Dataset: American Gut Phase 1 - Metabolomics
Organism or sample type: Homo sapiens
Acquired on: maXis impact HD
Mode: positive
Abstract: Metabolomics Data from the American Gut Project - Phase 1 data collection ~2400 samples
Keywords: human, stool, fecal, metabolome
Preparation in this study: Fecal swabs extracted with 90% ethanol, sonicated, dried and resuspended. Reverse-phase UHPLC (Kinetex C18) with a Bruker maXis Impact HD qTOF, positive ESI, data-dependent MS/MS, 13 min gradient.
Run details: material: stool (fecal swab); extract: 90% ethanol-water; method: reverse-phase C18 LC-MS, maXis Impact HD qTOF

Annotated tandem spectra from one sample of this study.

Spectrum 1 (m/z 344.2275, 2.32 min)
# vs (> 70 %)
327.1996 [C14H31O8+ (loss of NH3)]
# s (30–70 %)
133.0846 89.0590 [C4H9O2+ from *CCOCCO]
# m (10–30 %)
328.2049 177.1107 [C8H17O4+ from *CCOCCOCCOCCO]
# w (≤ 10 %)
344.2276 [C14H34NO8+ precursor] 221.1379 283.1742 134.0888 178.1147
What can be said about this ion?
C14H30O8, seen as [M+NH4]+; assigned to heptaethylene glycol, OCCOCCOCCOCCOCCOCCOCCO. Likely class: Organooxygen compounds.
Candidates for C14H30O8 [M+NH4]+, with the chance of each: heptaethylene glycol, OCCOCCOCCOCCOCCOCCOCCO, p=97%; something else, p=3%

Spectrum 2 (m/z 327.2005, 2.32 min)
# vs (> 70 %)
89.0587 [C4H9O2+ from *CCOCCO] 327.2005 [C14H31O8+ precursor] 133.0843
# m (10–30 %)
177.1107 [C8H17O4+ from *CCOCCOCCOCCO]
# w (≤ 10 %)
221.1378 [C10H21O5+ from *CCOCCOCCOCCOCCO] 283.1744 [C12H27O7+ (loss of C2H4O)] 239.1474 [C10H23O6+ from *OCCOCCOCCOCCOCCO] 90.0622 178.1136 134.0869
Annotation?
C14H30O8, seen as [M+H]+; assigned to heptaethylene glycol, OCCOCCOCCOCCOCCOCCOCCO. Likely class: Organooxygen compounds.
Candidates for C14H30O8 [M+H]+, with the chance of each: heptaethylene glycol, OCCOCCOCCOCCOCCOCCOCCO, p=96%; something else, p=4%

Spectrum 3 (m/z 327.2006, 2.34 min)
# vs (> 70 %)
89.0589 [C4H9O2+] 327.2007 [C14H31O8+ precursor] 133.0848 [C6H13O3+ (loss of C8H18O5)]
# s (30–70 %)
177.1109 [C8H17O4+ (loss of C6H14O4)]
# m (10–30 %)
221.1369 [C10H21O5+ (loss of C4H10O3)]
# w (≤ 10 %)
283.1747 [C12H27O7+ (loss of C2H4O)] 134.0874 90.0631 178.1154 239.1468
What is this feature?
Ion formula C14H31O8+; adduct and structure open. Likely class: Organooxygen compounds.

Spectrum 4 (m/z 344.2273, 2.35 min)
# vs (> 70 %)
327.1997 [C14H31O8+ (loss of NH3)]
# s (30–70 %)
89.0591 [C4H9O2+ from *CCOCCO] 133.0848 [C6H13O3+ from *CCOCCOCCO]
# m (10–30 %)
328.2029 177.1110 [C8H17O4+ from *CCOCCOCCOCCO]
# w (≤ 10 %)
344.2251 [C14H34NO8+ precursor] 221.1369 239.1469 283.1738 329.2035
What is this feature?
C14H30O8, seen as [M+NH4]+; assigned to heptaethylene glycol, OCCOCCOCCOCCOCCOCCOCCO. Likely class: Organooxygen compounds.
Candidates for C14H30O8 [M+NH4]+, with the chance of each: heptaethylene glycol, OCCOCCOCCOCCOCCOCCOCCO, p=97%; something else, p=3%

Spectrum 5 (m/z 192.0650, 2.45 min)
# vs (> 70 %)
146.0597 [C9H8NO+ (loss of CH2O2)]
# s (30–70 %)
192.0645 [C10H10NO3+ precursor]
# m (10–30 %)
174.0564 167.9759 132.0447 [C8H6NO+ (loss of C2H4O2)] 128.0470 175.0677
# w (≤ 10 %)
123.0859 122.0230 [C6H4NO2+ (loss of C4H6O)] 146.0371
What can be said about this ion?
Ion C10H10NO3+, likely [M+H]+ of C10H9NO3; structure open.
Candidates for C10H9NO3 [M+H]+, with the chance of each: (2-oxo-2,3-dihydro-1H-indol-3-yl)acetic acid, O=C(O)CC1C(O)=Nc2ccccc21, p=43%; something else, p=57%

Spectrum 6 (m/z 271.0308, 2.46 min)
# vs (> 70 %)
156.0106 [C6H6NO2S+ from *S(=O)(=O)c1ccc(N)cc1]
# s (30–70 %)
271.0312 [C9H11N4O2S2+ precursor]
# m (10–30 %)
108.0438 [C6H6NO+ (loss of C3H5N3OS2)] 92.0486 [C6H6N+ from *c1ccc(N)cc1]
# w (≤ 10 %)
157.0129 116.0258
Identity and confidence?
sulfamethizole, C9H10N4O2S2, [M+H]+, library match (level 2). SMILES n1nc(NS(=O)(=O)c2ccc(N)cc2)sc1C. (Benzene and substituted derivatives)

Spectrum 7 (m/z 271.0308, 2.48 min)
# vs (> 70 %)
156.0103 [C6H6NO2S+ from *S(=O)(=O)c1ccc(N)cc1]
# s (30–70 %)
271.0306 [C9H11N4O2S2+ precursor]
# m (10–30 %)
108.0434 [C6H6NO+ (loss of C3H5N3OS2)] 92.0483 [C6H6N+ from *c1ccc(N)cc1]
# w (≤ 10 %)
157.0141 116.0257 158.0063
Which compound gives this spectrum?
Putatively sulfamethizole (C9H10N4O2S2, [M+H]+): Cc1nnc(NS(=O)(=O)c2ccc(N)cc2)s1. (Benzenoids / Benzene and substituted derivatives)

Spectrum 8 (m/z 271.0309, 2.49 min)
# vs (> 70 %)
156.0103 [C6H6NO2S+ from *S(=O)(=O)c1ccc(N)cc1]
# s (30–70 %)
271.0298 [C9H11N4O2S2+ precursor]
# m (10–30 %)
108.0439 [C6H6NO+ (loss of C3H5N3OS2)] 92.0488 [C6H6N+ from *c1ccc(N)cc1]
# w (≤ 10 %)
157.0138 116.0261
Annotation?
Putatively sulfamethizole (C9H10N4O2S2, [M+H]+): O=S(=O)(Nc1nnc(C)s1)c1ccc(N)cc1 Isomers are not excluded. Belongs to Benzenoids > Benzene and substituted derivatives.

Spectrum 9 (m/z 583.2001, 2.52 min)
# vs (> 70 %)
583.1967 [C33H34F2KN2OS+ precursor]
# m (10–30 %)
463.2524 481.2555 [C33H33F2N+•]
# w (≤ 10 %)
437.1438 320.1116 253.0763 475.2244 [C31H33F2S+ (loss of C2HKN2O)] 174.0242 327.1017 [C20H17F2S+] 344.1061 [C20H18FKN2+•]
Which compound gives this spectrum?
Formula C33H34F2N2OS ([M+K]+), rings plus double bonds: 17. No structure assigned.

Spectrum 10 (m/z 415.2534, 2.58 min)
# vs (> 70 %)
133.0848 [C6H13O3+ from *CCOCCOCCO] 415.2544 [C18H39O10+ precursor] 89.0586 [C4H9O2+ from *CCOCCO]
# s (30–70 %)
177.1112 [C8H17O4+ from *CCOCCOCCOCCO]
# m (10–30 %)
221.1382 [C10H21O5+ from *CCOCCOCCOCCOCCO]
# w (≤ 10 %)
327.1992 [C14H31O8+ from *OCCOCCOCCOCCOCCOCCOCCO] 371.2245 [C16H35O9+ (loss of C2H4O)] 134.0889 87.0434 [C4H7O2+] 265.1626 [C12H25O6+ from *CCOCCOCCOCCOCCOCCO]
What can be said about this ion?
[M+H]+, C18H38O10, O(CCO)CCOCCOCCOCCOCCOCCOCCOCCO, Nonaethylene glycol [level 2]. Class: Organic oxygen compounds / Organooxygen compounds.

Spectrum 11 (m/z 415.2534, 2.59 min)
# vs (> 70 %)
133.0847 [C6H13O3+ from *CCOCCOCCO] 415.2536 [C18H39O10+ precursor] 89.0588 [C4H9O2+ from *CCOCCO]
# s (30–70 %)
177.1115 [C8H17O4+ from *CCOCCOCCOCCO]
# m (10–30 %)
221.1375 [C10H21O5+ from *CCOCCOCCOCCOCCO]
# w (≤ 10 %)
371.2279 [C16H35O9+ (loss of C2H4O)] 327.2001 [C14H31O8+ from *OCCOCCOCCOCCOCCOCCOCCO] 265.1634 [C12H25O6+ from *CCOCCOCCOCCOCCOCCO] 134.0885 283.1734 [C12H27O7+ from *OCCOCCOCCOCCOCCOCCO]
What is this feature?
[M+H]+, C18H38O10, OCCOCCOCCOCCOCCOCCOCCOCCOCCO, Nonaethylene glycol [level 2] No standard was run, so an isomer is possible. (Organic oxygen compounds / Organooxygen compounds)

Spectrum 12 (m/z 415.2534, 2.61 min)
# vs (> 70 %)
415.2527 [C18H39O10+ precursor] 133.0849 [C6H13O3+ from *CCOCCOCCO] 89.0586 [C4H9O2+ from *CCOCCO]
# s (30–70 %)
177.1111 [C8H17O4+ from *CCOCCOCCOCCO]
# m (10–30 %)
221.1361
# w (≤ 10 %)
371.2260 [C16H35O9+ (loss of C2H4O)] 265.1607 327.2006 [C14H31O8+ from *OCCOCCOCCOCCOCCOCCOCCO] 178.1154 134.0882
What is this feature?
C18H38O10, seen as [M+H]+. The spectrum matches Nonaethylene glycol, O(CCOCCOCCO)CCOCCOCCOCCOCCOCCO (MSI level 2). Belongs to Organic oxygen compounds / Organooxygen compounds.

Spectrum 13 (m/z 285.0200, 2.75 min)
# vs (> 70 %)
156.0097 [C4H4N4OS+•]
# s (30–70 %)
92.0487 [C6H6N+ (loss of C4H4ClN3O2S)] 285.0195 [C10H10ClN4O2S+ precursor]
# m (10–30 %)
108.0432 157.0152 120.0537
# w (≤ 10 %)
93.0524 109.0525 240.0600 283.1018
What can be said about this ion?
Tentative: Sulfachloropyridazine (C10H9ClN4O2S, [M+H]+), Nc1ccc(S(=O)(=O)Nc2ccc(Cl)nn2)cc1, or a close isomer. Could also be Sulfaclozine (Nc1ccc(S(=O)(=O)Nc2cncc(Cl)n2)cc1). Belongs to Benzene and substituted derivatives.

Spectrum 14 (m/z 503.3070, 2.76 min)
# vs (> 70 %)
503.3069 [C22H47O12+ precursor] 133.0849 [C6H13O3+]
# s (30–70 %)
177.1114 [C8H17O4+] 89.0588 [C4H9O2+]
# m (10–30 %)
221.1385 [C10H21O5+] 87.0419 265.1627 [C12H25O6+]
# w (≤ 10 %)
309.1882 415.2549 460.2766
Which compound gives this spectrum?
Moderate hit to undecaethylene glycol, O(CCOCCOCCOCCOCCO)CCOCCOCCOCCOCCOCCO; C22H46O12 as [M+H]+. The formula is firmer than the structure. Belongs to Organic oxygen compounds / Organooxygen compounds.

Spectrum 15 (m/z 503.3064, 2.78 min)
# vs (> 70 %)
133.0846 503.3056 [C22H47O12+ precursor]
# s (30–70 %)
89.0587 [C4H9O2+ from *CCOCCO] 177.1109 [C8H17O4+ from *CCOCCOCCOCCO]
# m (10–30 %)
221.1369 [C10H21O5+ from *CCOCCOCCOCCOCCO] 265.1635 [C12H25O6+ from *CCOCCOCCOCCOCCOCCO]
# w (≤ 10 %)
134.0879 309.1901 459.2786 131.0687
Identity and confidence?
Level 2: undecaethylene glycol | C22H46O12 | [M+H]+ | OCCOCCOCCOCCOCCOCCOCCOCCOCCOCCOCCO. Class: Organic oxygen compounds / Organooxygen compounds.

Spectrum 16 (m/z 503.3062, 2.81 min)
# vs (> 70 %)
133.0848 [C6H13O3+ from *CCOCCOCCO] 503.3057 [C22H47O12+ precursor]
# s (30–70 %)
177.1103 89.0588 [C4H9O2+ from *CCOCCO]
# m (10–30 %)
221.1374 [C10H21O5+ from *CCOCCOCCOCCOCCO]
# w (≤ 10 %)
178.1145 265.1629 [C12H25O6+ from *CCOCCOCCOCCOCCOCCO] 459.2793 87.0434 [C4H7O2+] 309.1924
Identity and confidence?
Neutral formula C22H46O12 ([M+H]+); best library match undecaethylene glycol, SMILES OCCOCCOCCOCCOCCOCCOCCOCCOCCOCCOCCO. (Organooxygen compounds)

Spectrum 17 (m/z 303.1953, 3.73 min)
# vs (> 70 %)
257.1893 [C18H25O+ (loss of CH2O2)] 303.1944 [C19H27O3+ precursor]
# s (30–70 %)
285.1814 258.1915 227.1436 [C16H19O+ (loss of C3H8O2)]
# m (10–30 %)
239.1791 [C18H23+ (loss of CH2O2 + H2O)] 199.1487 [C15H19+ (loss of C4H8O3)] 245.1513 117.0724 257.1502
What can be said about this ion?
Ion formula C19H27O3+; adduct and structure open.

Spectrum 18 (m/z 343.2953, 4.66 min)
# vs (> 70 %)
240.2310 [C15H30NO+ (loss of C4H9NO2)]
# m (10–30 %)
241.2363 343.2954 [C19H39N2O3+ precursor]
# w (≤ 10 %)
242.2407
What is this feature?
Ion formula C19H39N2O3+; adduct and structure open. Likely class: Carboxylic acids and derivatives.

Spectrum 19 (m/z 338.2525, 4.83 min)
# vs (> 70 %)
171.1372 [C10H19O2+ (loss of C6H17NO4)]
# m (10–30 %)
180.1013 [C10H14NO2+ (loss of C6H22O4)] 172.1403 318.1570 321.2264 [C16H33O6+ (loss of NH3)]
# w (≤ 10 %)
206.0525 318.6560 181.1020 224.0592 322.2232 [C15H32NO6+ (loss of CH4)]
What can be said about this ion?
Ion formula C16H36NO6+; adduct and structure open. Likely class: Fatty Acyls.

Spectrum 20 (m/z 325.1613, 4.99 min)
# vs (> 70 %)
325.1608 [C15H26NaO6+ precursor]
# m (10–30 %)
123.1156 [C9H15+] 323.1806 265.1430 [C15H21O4+ (loss of H5NaO2)] 81.0690 [C6H9+]
# w (≤ 10 %)
263.1590 181.1599 109.0957 163.1484 [C12H19+ (loss of C3H7NaO6)] 205.1198 [C11H18NaO2+ (loss of C4H8O4)]
What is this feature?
Ion C15H26NaO6+, likely [M+Na]+ of C15H26O6; structure open.
Candidates for C15H26O6 [M+Na]+, with the chance of each: 2,2-bis(acetyloxymethyl)heptyl acetate, CCCCCC(COC(C)=O)(COC(C)=O)COC(C)=O, p=8%; (3,6-diacetyloxy-2,4-dimethylheptyl) acetate, CC(=O)OCC(C)C(OC(C)=O)C(C)CC(C)OC(C)=O, p=8%; something else, p=84%
